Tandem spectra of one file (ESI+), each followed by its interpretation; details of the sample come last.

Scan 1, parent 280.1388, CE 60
69.0335|27
72.0808|94 [C4H10N+]
84.0808|75 [C5H10N+]
85.0284|21 [C4H5O2+]
87.0316|31
97.0285|27 [C5H5O2+]
112.0394|24
114.0914|18 [C6H12NO+]
118.0863|36 [C5H12NO2+]
130.0865|25 [C6H12NO2+]
198.1127|26 [C10H16NO3+ loss of CH6O4]
216.1233|100 [C10H18NO4+ loss of CH2O2 + H2O]
244.1183|76 [C11H18NO5+ loss of 2 H2O]
262.1288|92 [C11H20NO6+ loss of H2O]
Call: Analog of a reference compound (CC(C)(C)C(N)C(=O)OCC(=O)C(O)C(O)C(O)CO); mass difference -14.0157, -CH2. So [M+H]+ of C11H21NO7. The scaffold is a hypothesis. RT 39 s.

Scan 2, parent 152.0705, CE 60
58.0653|11
59.0731|6
72.9371|2
77.0388|3
79.0543|41 [C6H7+ loss of C2H3NO2]
91.9478|2
95.0492|10 [C6H7O+ loss of C2H3NO]
105.0448|9
106.0652|40 [C7H8N+ loss of CH2O2]
107.0491|1
107.9599|4
124.0759|100 [C7H10NO+ loss of CO]
134.0964|3
152.0707|41 [C8H10NO2+ (precursor)]
Call: Composition C8H10NO2+; not identified further. Confidence 1.00. RT 70 s.

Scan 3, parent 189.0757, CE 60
53.0388|6 [C4H5+]
55.0544|21 [C4H7+]
57.0337|11 [C3H5O+]
61.0285|7 [C2H5O2+]
65.0386|6 [C5H5+]
69.0335|100 [C4H5O+]
71.0492|5 [C4H7O+]
81.0336|98 [C5H5O+]
83.0492|75 [C5H7O+]
85.0285|25 [C4H5O2+]
99.0442|11 [C5H7O2+ loss of C3H6O3]
111.0441|26 [C6H7O2+ loss of C2H6O3]
129.0547|34 [C6H9O3+ loss of C2H4O2]
189.0762|11 [C8H13O5+ (precursor)]
Call: Composition C8H13O5+; not identified further. Confidence 1.00. RT 61 s.

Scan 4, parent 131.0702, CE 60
55.0181|3
57.0337|8 [C3H5O+ loss of C3H6O2]
57.0701|4
67.0543|12 [C5H7+ loss of CH2O2 + H2O]
69.0335|2
69.0699|27 [C5H9+ loss of CH2O3]
71.0492|27 [C4H7O+ loss of C2H4O2]
85.0285|6 [C4H5O2+ loss of C2H6O]
85.0649|100 [C5H9O+ loss of CH2O2]
89.0597|4
95.0493|5 [C6H7O+ loss of 2 H2O]
98.9843|6
113.0598|19 [C6H9O2+ loss of H2O]
131.0704|4 [C6H11O3+ (precursor)]
Call: C6H11O3+; most likely C6H10O3 as [M+H]+. No structure assigned. Confidence 0.95. RT 53 s.
Ranked candidates for C6H10O3 [M+H]+: Mevalolactone, CC1(O)CCOC(=O)C1, p=0.26; 3,4,5,6-Tetrahydro-4-hydroxy-6-methyl-2H-pyran-2-one, CC1CC(O)CC(=O)O1, p=0.14; 6-hydroxy-4-methyloxan-2-one, CC1CC(=O)OC(O)C1, p=0.05; 5-hydroxy-6-methyloxan-2-one, CC1OC(=O)CCC1O, p=0.03; other, p=0.52

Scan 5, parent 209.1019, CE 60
55.0545|9 [C4H7+]
57.0337|14 [C3H5O+]
61.0285|12 [C2H5O2+]
69.0336|100 [C4H5O+]
73.0284|7 [C3H5O2+]
81.0335|8 [C5H5O+]
83.0492|35 [C5H7O+]
85.0285|33 [C4H5O2+]
87.0442|7 [C4H7O2+]
99.0441|7 [C5H7O2+]
103.0391|9 [C4H7O3+]
111.0442|20 [C6H7O2+ loss of C2H10O4]
129.0547|28 [C6H9O3+ loss of C2H8O3]
147.0653|10 [C6H11O4+ loss of C2H6O2]
Call: C8H17O6+; most likely C8H16O6 as [M+H]+. No structure assigned. Confidence 0.71. RT 42 s.
Ranked candidates: 6-ethenoxyhexane-1,2,3,4,5-pentol, C=COCC(O)C(O)C(O)C(O)CO as [M+H]+, p=0.42; 6-(1-hydroxyethoxy)hexane-1,2,3,4,5-pentol, CC(O)OCC(O)C(O)C(O)C(O)CO as [M+H-H2O]+, p=0.09; CC1OCC(O)C(C(O)C(O)CO)O1 as [M+H]+, p=0.08; other, p=0.41

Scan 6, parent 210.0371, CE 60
68.9971|37 [C3HO2+]
69.0335|100 [C4H5O+]
70.0369|86
83.0491|28 [C5H7O+]
84.0525|44
85.0284|35 [C4H5O2+]
86.0317|30
111.0078|19 [C5H3O3+ loss of C2H6NNaO2]
112.0475|32
129.0183|59 [C5H5O4+ loss of C2H4NNaO]
130.0581|37
139.0027|19
147.0290|19 [C5H7O5+ loss of C2H2NNa]
157.0135|26 [C6H5O5+ loss of CH4NNa]
Call: Composition C7H9NNaO5+; not identified further. Another ion of the same compound would help confirm this. Confidence 0.98. RT 46 s.

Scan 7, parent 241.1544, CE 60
55.0544|1
58.0653|39 [C3H8N+]
69.0335|1
69.0697|1
70.0652|7 [C4H8N+]
81.0335|1
84.0809|20 [C5H10N+]
85.0284|2 [C4H5O2+]
97.0285|1
98.0963|2 [C6H12N+]
128.1069|4 [C7H14NO+]
164.0705|7 [C9H10NO2+ loss of C3H11NO]
196.0971|6 [C10H14NO3+ loss of C2H7N]
241.1549|100 [C12H21N2O3+ (precursor)]
Call: Composition C12H21N2O3+; not identified further. Confidence 1.00. RT 51 s.
Ranked candidates: N,N-dimethyl-prolyl-proline, C[N+]1(C)CCCC1C(=O)N1CCCC1C(=O)O as [M]+, p=0.30; CN(C)CCC=CC(=O)N1CCCC1C(=O)O as [M+H]+ (in silico), p=0.03; other, p=0.67

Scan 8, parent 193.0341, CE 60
65.0386|3
68.9972|100 [C3HO2+]
69.0335|8
83.0492|8
85.0285|3
87.0078|12 [C3H3O3+]
95.0492|6
111.0078|22 [C5H3O3+ loss of CH6O4]
111.0441|6
115.0027|3 [C4H3O4+ loss of C2H6O3]
129.0183|58 [C5H5O4+ loss of CH2O2 + H2O]
129.0546|4
139.0027|26
157.0133|19
Call: [M+H]+ of C6H8O7. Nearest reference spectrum Citric acid, O=C(O)CC(O)(CC(=O)O)C(=O)O; the fit is partial, so an isomer is as likely. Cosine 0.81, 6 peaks. RT 42 s.

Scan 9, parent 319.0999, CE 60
69.0336|6 [C4H5O+]
80.9451|2
81.0335|2
85.0284|3 [C4H5O2+]
97.0284|2
116.9664|6
130.9820|14
155.0609|3
157.0473|57 [C5H10NaO4+]
185.0423|15 [C6H10NaO5+]
196.9924|5 [C4H5O9+]
203.0530|5 [C6H12NaO6+]
257.0999|8 [C10H18NaO6+ loss of CH2O3]
319.1005|100 [C11H20NaO9+ (precursor)]
Call: C11H20NaO9+; most likely C11H20O9 as [M+Na]+. No structure assigned. Confidence 0.96. RT 43 s.

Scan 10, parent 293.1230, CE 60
56.9650|10
67.0543|7 [C5H7+]
69.0336|8 [C4H5O+]
69.0699|77 [C5H9+]
71.0492|36 [C4H7O+]
85.0285|13 [C4H5O2+]
89.0598|5 [C4H9O2+]
95.0491|4 [C6H7O+]
97.0286|4 [C5H5O2+]
98.9755|5
103.0392|4
113.0599|51 [C6H9O2+]
116.9858|3
131.0704|100 [C6H11O3+]
Call: C12H21O8+; most likely C12H20O8 as [M+H]+. No structure assigned. Confidence 0.99. RT 68 s.

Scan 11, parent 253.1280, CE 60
55.0545|14 [C4H7+]
57.0337|8 [C3H5O+]
61.0286|8 [C2H5O2+]
69.0336|34 [C4H5O+]
73.0648|36 [C4H9O+]
81.0336|14 [C5H5O+]
85.0285|100 [C4H5O2+]
97.0285|24 [C5H5O2+]
99.0443|7 [C5H7O2+]
109.0287|9 [C6H5O2+]
127.0391|12 [C6H7O3+]
130.9819|5
145.0495|10
208.9844|24
Call: C10H21O7+; most likely C10H20O7 as [M+H]+. No structure assigned. Confidence 0.95. RT 78 s.

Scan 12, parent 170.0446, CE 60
54.0340|3
56.0497|14 [C3H6N+]
66.0339|37 [C4H4N+]
68.0495|6 [C4H6N+]
84.0444|3
87.0077|8 [C3H3O3+ loss of C4H5NO]
92.0497|2
93.0573|5
107.9599|11
114.0551|100 [C5H8NO2+ loss of C2O2]
134.0602|4
142.0500|89 [C6H8NO3+ loss of CO]
152.0712|3
170.0448|5 [C7H8NO4+ (precursor)]
Call: Composition C7H8NO4+; not identified further. Confidence 1.00. RT 51 s.

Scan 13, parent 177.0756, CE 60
55.0181|34 [C3H3O+]
57.0337|57 [C3H5O+]
61.0285|30 [C2H5O2+]
69.0335|85 [C4H5O+]
71.0128|31 [C3H3O2+]
73.0285|100 [C3H5O2+]
85.0284|62 [C4H5O2+ loss of C3H8O3]
91.0544|66
97.0285|56 [C5H5O2+ loss of C2H8O3]
115.0391|50 [C5H7O3+ loss of C2H6O2]
119.0493|36
133.0498|46 [C5H9O4+ loss of C2H4O]
133.0646|27
161.0601|40
Call: Composition C7H13O5+; not identified further. Confidence 0.94. RT 70 s.
Ranked candidates for C7H12O5 [M+H]+: CC1OC2OC(CO)C(O)C2O1, p=0.21; 2-ethenoxy-5-(hydroxymethyl)oxolane-3,4-diol, C=COC1OC(CO)C(O)C1O, p=0.10; CC1OC2OCC(O)C(O)C2O1, p=0.05; other, p=0.64

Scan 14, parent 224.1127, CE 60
55.0182|13 [C3H3O+]
57.0337|68 [C3H5O+]
69.0336|97 [C4H5O+]
81.0336|37 [C5H5O+]
85.0285|65 [C4H5O2+]
93.0700|13 [C7H9+]
97.0285|72 [C5H5O2+]
99.0442|36 [C5H7O2+]
109.0288|15 [C6H5O2+]
111.0442|12 [C6H7O2+]
127.0391|63 [C6H7O3+ loss of C2H11NO3]
129.0550|12 [C6H9O3+ loss of C2H9NO3]
145.0497|62 [C6H9O4+ loss of C2H9NO2]
189.0760|100 [C8H13O5+ loss of H2O + NH3]
Call: Composition C8H18NO6+; not identified further. Confidence 1.00. RT 71 s.

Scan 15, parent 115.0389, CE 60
55.0181|15 [C3H3O+ loss of C2H4O2]
55.9347|4
57.0337|8
59.0493|30 [C3H7O+ loss of C2O2]
64.9273|8
69.0336|100 [C4H5O+ loss of CH2O2]
69.0699|13
71.0128|18
73.0285|6 [C3H5O2+ loss of C2H2O]
85.0285|33 [C4H5O2+ loss of CH2O]
87.0078|70 [C3H3O3+ loss of C2H4]
87.0442|46 [C4H7O2+ loss of CO]
97.0286|44 [C5H5O2+ loss of H2O]
115.0391|60 [C5H7O3+ (precursor)]
Call: Level 3: related to the [M+H]+ ion of 4-Hydroxy-6-methyl-2-pyrone, Cc1cc(O)cc(=O)o1, with -C (-12.0000 Da). That gives C5H6O3 ([M+H]+). The scaffold is a hypothesis. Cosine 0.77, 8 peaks. RT 78 s.

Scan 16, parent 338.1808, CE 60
69.0700|32 [C5H9+]
71.0492|12 [C4H7O+]
72.9372|6
83.0859|5 [C6H11+]
86.0965|100 [C5H12N+]
113.0598|12 [C6H9O2+]
131.0704|64 [C6H11O3+]
132.1018|44 [C6H14NO2+]
195.9136|8
322.8286|7
Call: Tentative composition C14H28NO8+. Confidence 0.72. RT 64 s.

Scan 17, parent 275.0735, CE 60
57.0338|1
57.0701|2
67.0542|1
69.0336|8 [C4H5O+]
81.0334|3
84.0446|3
85.0285|8 [C4H5O2+]
97.0284|3 [C5H5O2+]
113.0210|43 [C3H6NaO3+]
127.0396|2 [C6H7O3+]
185.0422|35 [C6H10NaO5+ loss of C3H6O3]
194.9776|2
203.0537|4 [C6H12NaO6+ loss of C3H4O2]
275.0745|100 [C9H16NaO8+ (precursor)]
Call: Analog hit: 3-[4-methoxy-2-[(2S,3R,4S,5S,6R)-3,4,5-trihydroxy-6-(hydroxymethyl)oxan-2-yl]oxyphenyl]prop-2-enoic acid | COc1ccc(C=CC(=O)O)c(OC2OC(CO)C(O)C(O)C2O)c1 | [M+Na]+ | delta -104.0262 | -C7H4O. So [M+Na]+ of C9H16O8. The link is tentative. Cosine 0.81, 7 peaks. RT 42 s.

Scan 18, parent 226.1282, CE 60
55.0545|7 [C4H7+]
57.0337|12 [C3H5O+]
61.0286|12 [C2H5O2+]
69.0336|100 [C4H5O+]
73.0285|6 [C3H5O2+]
81.0336|9 [C5H5O+]
83.0492|34 [C5H7O+]
85.0285|35 [C4H5O2+]
87.0441|8 [C4H7O2+]
103.0390|8 [C4H7O3+]
111.0442|19 [C6H7O2+]
129.0548|44 [C6H9O3+ loss of C2H11NO3]
147.0654|23 [C6H11O4+ loss of C2H9NO2]
165.0759|28 [C6H13O5+ loss of C2H7NO]
Call: Composition C8H20NO6+; not identified further. Confidence 1.00. RT 42 s.

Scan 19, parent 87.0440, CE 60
53.0025|5 [C3HO+ loss of CH6O]
55.0181|12 [C3H3O+ loss of CH4O]
57.0337|11 [C3H5O+ loss of CH2O]
59.0378|3
59.0493|22 [C3H7O+ loss of CO]
68.9972|22
69.0335|100 [C4H5O+ loss of H2O]
69.0699|9
75.0443|7
87.0441|84 [C4H7O2+ (precursor)]
Call: Composition C4H7O2+; not identified further. Confidence 1.00. RT 43 s.

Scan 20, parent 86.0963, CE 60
53.0025|3
55.0181|3
56.0214|7
56.0497|18 [C3H6N+ loss of C2H6]
57.0337|4
57.0575|42
58.0370|14
58.0653|10 [C3H8N+ loss of C2H4]
67.0544|2
69.0335|4
69.0699|98 [C5H9+ loss of NH3]
70.0652|2
71.0730|3
86.0965|100 [C5H12N+ (precursor)]
Call: Composition C5H12N+; not identified further. Possibly formed in the source. Confidence 0.99. RT 56 s.

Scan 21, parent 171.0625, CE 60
55.0181|8 [C3H3O+]
55.0545|8 [C4H7+]
69.0335|27 [C4H5O+]
79.0543|10 [C6H7+ loss of H5NaO4]
81.0336|24 [C5H5O+ loss of CH7NaO3]
83.0492|21 [C5H7O+ loss of CH5NaO3]
85.0285|6 [C4H5O2+ loss of C2H7NaO2]
97.0286|6 [C5H5O2+ loss of CH7NaO2]
109.0285|9
111.0443|17 [C6H7O2+ loss of H5NaO2]
128.9869|7
143.0024|7
157.0193|6
171.0632|100 [C6H12NaO4+ (precursor)]
Call: C6H12NaO4+; most likely C6H12O4 as [M+Na]+. No structure assigned. Another ion of the same compound would help confirm this. Confidence 0.92. RT 56 s.

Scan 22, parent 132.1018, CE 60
69.0699|10 [C5H9+ loss of CH5NO2]
86.0965|100 [C5H12N+ loss of CH2O2]
132.1024|2 [C6H14NO2+ (precursor)]
Call: Composition C6H14NO2+; not identified further. Possibly formed in the source. Confidence 1.00. RT 64 s.

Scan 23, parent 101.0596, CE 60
53.0388|9 [C4H5+ loss of CH4O2]
55.0181|22 [C3H3O+ loss of C2H6O]
55.0545|100 [C4H7+ loss of CH2O2]
57.0336|7 [C3H5O+ loss of C2H4O]
59.0493|55 [C3H7O+ loss of C2H2O]
64.9272|6
69.0336|10 [C4H5O+ loss of CH4O]
71.0129|20 [C3H3O2+ loss of C2H6]
71.0491|10 [C4H7O+ loss of CH2O]
73.0285|40 [C3H5O2+ loss of C2H4]
73.0647|4 [C4H9O+ loss of CO]
83.0129|11
83.0492|56 [C5H7O+ loss of H2O]
101.0599|36 [C5H9O2+ (precursor)]
Call: C5H9O2+; most likely C5H8O2 as [M+H]+. No structure assigned. Confidence 0.94. RT 71 s.
Ranked candidates for C5H8O2 [M+H]+: 5-valerolactone, O=C1CCCCO1, p=0.41; pent-2-enoic acid, CCC=CC(=O)O, p=0.09; 4-ethyloxetan-2-one, CCC1CC(=O)O1, p=0.05; other, p=0.45

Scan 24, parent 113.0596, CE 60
55.0181|7 [C3H3O+ loss of C3H6O]
57.0337|34 [C3H5O+ loss of C3H4O]
62.9292|4
65.0387|4
67.0179|8 [C4H3O+ loss of C2H6O]
67.0543|30 [C5H7+ loss of CH2O2]
69.0336|3
71.0492|12 [C4H7O+ loss of C2H2O]
81.0335|3
85.0285|6 [C4H5O2+ loss of C2H4]
85.0649|100 [C5H9O+ loss of CO]
95.0129|11
95.0492|19 [C6H7O+ loss of H2O]
113.0598|22 [C6H9O2+ (precursor)]
Call: Composition C6H9O2+; not identified further. Confidence 1.00. RT 57 s.

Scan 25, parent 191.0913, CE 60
56.9424|46
57.0337|45 [C3H5O+]
69.0335|47 [C4H5O+]
70.9579|30
71.0492|30 [C4H7O+]
72.9372|35
73.0285|100 [C3H5O2+]
83.0492|35 [C5H7O+]
97.0285|33 [C5H5O2+ loss of C3H10O3]
99.0441|41 [C5H7O2+ loss of C3H8O3]
117.0547|49 [C5H9O3+ loss of C3H6O2]
144.9948|32
147.0104|42
163.0054|27
Call: Composition C8H15O5+; not identified further. Confidence 0.98. RT 62 s.

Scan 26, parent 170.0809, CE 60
65.0387|2
79.0543|8 [C6H7+ loss of C2H5NO3]
80.0494|3 [C5H6N+ loss of C3H6O3]
81.0574|5
94.0653|2 [C6H8N+ loss of C2H4O3]
95.0492|6
96.0808|4 [C6H10N+ loss of C2H2O3]
105.0448|5
106.0652|7 [C7H8N+ loss of CH2O2 + H2O]
123.0679|2
124.0758|9 [C7H10NO+ loss of CH2O2]
134.0602|100 [C8H8NO+ loss of 2 H2O]
152.0708|77 [C8H10NO2+ loss of H2O]
170.0815|17 [C8H12NO3+ (precursor)]
Call: [M+H]+ of pyridoxine (C8H11NO3); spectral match. c1(C)ncc(CO)c(CO)c1O. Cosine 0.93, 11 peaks. RT 40 s.

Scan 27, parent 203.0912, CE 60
55.0544|20 [C4H7+]
65.0385|7 [C5H5+]
67.0542|11 [C5H7+]
69.0336|58 [C4H5O+]
81.0336|100 [C5H5O+]
83.0492|61 [C5H7O+]
85.0285|14 [C4H5O2+]
95.0493|19 [C6H7O+]
97.0647|7 [C6H9O+]
111.0442|40 [C6H7O2+ loss of C3H8O3]
113.0596|7 [C6H9O2+ loss of C3H6O3]
125.0597|7 [C7H9O2+ loss of C2H6O3]
143.0705|16 [C7H11O3+ loss of C2H4O2]
203.0921|10 [C9H15O5+ (precursor)]
Call: Composition C9H15O5+; not identified further. Confidence 0.98. RT 55 s.
Ranked candidates for C9H14O5 [M+H]+: COC1COC2C(OC(C)=O)COC12, p=0.41; COC1OC(C)C2OC2C1OC(C)=O, p=0.06; other, p=0.53

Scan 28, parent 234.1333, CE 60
55.9346|23
69.0699|18 [C5H9+]
70.0651|9 [C4H8N+]
72.0444|11 [C3H6NO+]
72.9372|13
86.0965|47 [C5H12N+]
90.9478|11
98.0965|12 [C6H12N+]
128.1071|32 [C7H14NO+]
132.1021|15 [C6H14NO2+]
151.9769|18
174.1127|11 [C8H16NO3+ loss of C2H4O2]
188.1283|100 [C9H18NO3+ loss of CH2O2]
234.1336|10 [C10H20NO5+ (precursor)]
Call: C10H20NO5+; most likely C10H19NO5 as [M+H]+. No structure assigned. Likely class: Carboxylic acids and derivatives. Confidence 0.92. RT 63 s.
Ranked candidates for C10H19NO5 [M+H]+: CC(C)CC(NCC(O)CC(=O)O)C(=O)O (in silico), p=0.16; other, p=0.84

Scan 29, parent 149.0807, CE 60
61.0285|70 [C2H5O2+ loss of C4H8O2]
65.0386|28 [C5H5+ loss of CH8O4]
69.0336|41 [C4H5O+ loss of C2H8O3]
71.0128|93 [C3H3O2+ loss of C3H10O2]
71.0492|35 [C4H7O+ loss of C2H6O3]
84.9598|36
85.0285|38 [C4H5O2+ loss of C2H8O2]
85.0648|100 [C5H9O+ loss of CH2O2 + H2O]
89.0234|26 [C3H5O3+ loss of C3H8O]
95.0492|20 [C6H7O+ loss of 3 H2O]
97.0076|20
103.0391|53 [C4H7O3+ loss of C2H6O]
113.0236|31
113.0598|34 [C6H9O2+ loss of 2 H2O]
Call: C6H13O4+; most likely C6H12O4 as [M+H]+. No structure assigned. Confidence 0.99. RT 58 s.
Ranked candidates for C6H12O4 [M+H]+: 3,5-dihydroxyhexanoic acid, CC(O)CC(O)CC(=O)O, p=0.32; beta-Olivopyranose, CC1OC(O)CC(O)C1O, p=0.04; 1,2,5-trihydroxyhexan-3-one, CC(O)CC(=O)C(O)CO, p=0.04; other, p=0.60

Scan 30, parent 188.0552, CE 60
56.0497|36 [C3H6N+]
66.0339|23 [C4H4N+]
68.0496|4 [C4H6N+]
83.0493|5 [C5H7O+]
84.0444|6 [C4H6NO+]
87.0078|11 [C3H3O3+]
100.0394|5 [C4H6NO2+ loss of C3H4O3]
100.0756|5 [C5H10NO+ loss of C2O4]
102.0551|12 [C4H8NO2+ loss of C3H2O3]
114.0551|83 [C5H8NO2+ loss of C2H2O3]
142.0500|100 [C6H8NO3+ loss of CH2O2]
142.0863|10
146.0813|10
170.0450|30 [C7H8NO4+ loss of H2O]
Call: Composition C7H10NO5+; not identified further. Likely class: Carboxylic acids and derivatives. Confidence 1.00. RT 46 s.

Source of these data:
Sample origin: Cormus domestica
Instrument: Thermo Q Exactive Orbitrap
Method: positive mode, data-dependent top5 MS2
Time: T2 (ripening stage 2)
Extract: ethanol:water 4:1
Material: fruit
Sample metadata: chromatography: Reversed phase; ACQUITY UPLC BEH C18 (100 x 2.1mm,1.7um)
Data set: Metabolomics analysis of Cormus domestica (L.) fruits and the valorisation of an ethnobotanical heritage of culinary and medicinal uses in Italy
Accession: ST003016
